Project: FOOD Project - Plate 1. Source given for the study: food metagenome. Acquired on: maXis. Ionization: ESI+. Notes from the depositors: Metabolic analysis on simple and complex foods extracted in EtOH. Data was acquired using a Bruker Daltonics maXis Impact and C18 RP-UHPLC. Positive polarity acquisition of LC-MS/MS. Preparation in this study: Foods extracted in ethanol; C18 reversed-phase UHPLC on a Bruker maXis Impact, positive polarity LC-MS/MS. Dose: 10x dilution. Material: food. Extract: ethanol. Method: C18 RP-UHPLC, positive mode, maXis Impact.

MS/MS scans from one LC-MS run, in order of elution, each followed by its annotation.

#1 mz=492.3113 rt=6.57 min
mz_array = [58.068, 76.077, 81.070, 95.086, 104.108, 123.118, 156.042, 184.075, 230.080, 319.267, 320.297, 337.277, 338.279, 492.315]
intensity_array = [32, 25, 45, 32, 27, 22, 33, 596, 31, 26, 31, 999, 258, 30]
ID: Level 3: LPC 16:2 | C24H46NO7P | [M+H]+. Double-bond position and branching are not determined.
Fragment ions: m/z 337.277 C21H37O3+ | m/z 81.070 C6H9+

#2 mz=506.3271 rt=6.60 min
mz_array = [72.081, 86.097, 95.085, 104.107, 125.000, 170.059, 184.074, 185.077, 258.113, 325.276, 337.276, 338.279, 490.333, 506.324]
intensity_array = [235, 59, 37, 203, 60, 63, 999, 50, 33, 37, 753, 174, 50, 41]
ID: Ion C25H49NO7P+, likely [M+H]+ of C25H48NO7P; structure open. Confidence 0.98.
Candidates for C25H48NO7P [M+H]+, with the chance of each: CCCCCC=CCC=CCCCCCCCC(=O)OCC(O)COP(=O)(O)OCCN(C)C (in silico) 0.19 | CCCCCC=CCC=CCCCCCCCC(=O)OC(CO)COP(=O)(O)OCCN(C)C 0.07 | other 0.74
Fragment ions: m/z 506.324 precursor | m/z 337.276 C21H37O3+ | m/z 125.000 C2H6O4P+ | m/z 104.107 C5H14NO+ | m/z 86.097 C5H12N+ | m/z 72.081 C4H10N+

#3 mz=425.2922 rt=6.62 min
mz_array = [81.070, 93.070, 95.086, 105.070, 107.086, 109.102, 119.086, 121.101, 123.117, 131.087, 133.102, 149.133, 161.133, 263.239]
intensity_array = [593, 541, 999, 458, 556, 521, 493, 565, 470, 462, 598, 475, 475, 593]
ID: Composition C24H41O6+; not identified further. Confidence 0.99.
Fragment ions: m/z 263.239 C18H31O+ | m/z 161.133 C12H17+ | m/z 149.133 C11H17+ | m/z 133.102 C10H13+ | m/z 131.087 C10H11+ | m/z 123.117 C9H15+ | m/z 121.101 C9H13+ | m/z 119.086 C9H11+ | m/z 109.102 C8H13+ | m/z 107.086 C8H11+ | m/z 105.070 C8H9+ | m/z 95.086 C7H11+ | m/z 93.070 C7H9+ | m/z 81.070 C6H9+

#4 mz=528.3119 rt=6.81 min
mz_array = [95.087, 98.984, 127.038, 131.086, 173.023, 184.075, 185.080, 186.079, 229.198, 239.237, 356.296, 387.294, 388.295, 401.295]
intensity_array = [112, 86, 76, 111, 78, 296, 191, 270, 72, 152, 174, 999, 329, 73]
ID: Composition C27H47NO7P+; not identified further. Confidence 0.98.
Fragment ions: m/z 387.294 C25H39O3+ | m/z 356.296 C24H38NO+ | m/z 239.237 C16H31O+ | m/z 185.080 C9H13O4+ | m/z 131.086 C10H11+ | m/z 127.038 C6H7O3+ | m/z 98.984 H4O4P+ | m/z 95.087 C7H11+

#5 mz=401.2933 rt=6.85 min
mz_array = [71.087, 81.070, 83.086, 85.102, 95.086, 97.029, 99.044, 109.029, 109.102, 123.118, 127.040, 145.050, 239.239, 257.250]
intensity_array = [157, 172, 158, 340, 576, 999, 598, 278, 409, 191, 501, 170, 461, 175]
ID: Composition C22H41O6+; not identified further. Confidence 1.00.
Fragment ions: m/z 257.250 C16H33O2+ | m/z 239.239 C16H31O+ | m/z 145.050 C6H9O4+ | m/z 127.040 C6H7O3+ | m/z 123.118 C9H15+ | m/z 109.102 C8H13+ | m/z 109.029 C6H5O2+ | m/z 99.044 C5H7O2+ | m/z 97.029 C5H5O2+ | m/z 95.086 C7H11+ | m/z 85.102 C6H13+ | m/z 83.086 C6H11+ | m/z 81.070 C6H9+ | m/z 71.087 C5H11+

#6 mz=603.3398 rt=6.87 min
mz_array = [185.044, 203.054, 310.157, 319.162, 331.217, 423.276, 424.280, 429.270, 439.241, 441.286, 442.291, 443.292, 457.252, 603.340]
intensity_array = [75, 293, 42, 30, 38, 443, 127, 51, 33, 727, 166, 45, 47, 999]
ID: Ion C28H52NaO12+, likely [M+Na]+ of C28H52O12; structure open. Confidence 0.93.
Fragment ions: m/z 603.340 precursor | m/z 429.270 C19H41O10+ | m/z 423.276 C22H40NaO6+

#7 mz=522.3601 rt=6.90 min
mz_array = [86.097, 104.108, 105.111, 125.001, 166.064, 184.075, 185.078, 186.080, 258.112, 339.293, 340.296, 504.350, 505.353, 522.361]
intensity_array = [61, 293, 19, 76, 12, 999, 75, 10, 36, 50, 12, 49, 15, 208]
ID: Composition C26H53NO7P+; not identified further. Confidence 1.00.
Fragment ions: m/z 522.361 precursor | m/z 504.350 C26H51NO6P+ (loss of H2O) | m/z 125.001 C2H6O4P+ | m/z 104.108 C5H14NO+ | m/z 86.097 C5H12N+

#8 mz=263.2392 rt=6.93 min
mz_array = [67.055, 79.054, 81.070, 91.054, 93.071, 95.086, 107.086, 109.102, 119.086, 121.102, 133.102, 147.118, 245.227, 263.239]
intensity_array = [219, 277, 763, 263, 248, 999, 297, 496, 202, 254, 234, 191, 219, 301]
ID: Composition C18H31O+; not identified further. Confidence 1.00.
Fragment ions: m/z 263.239 precursor | m/z 245.227 C18H29+ (loss of H2O) | m/z 147.118 C11H15+ | m/z 133.102 C10H13+ | m/z 121.102 C9H13+ | m/z 119.086 C9H11+ | m/z 109.102 C8H13+ | m/z 107.086 C8H11+ | m/z 95.086 C7H11+ | m/z 93.071 C7H9+ | m/z 91.054 C7H7+ | m/z 81.070 C6H9+ | m/z 79.054 C6H7+ | m/z 67.055 C5H7+
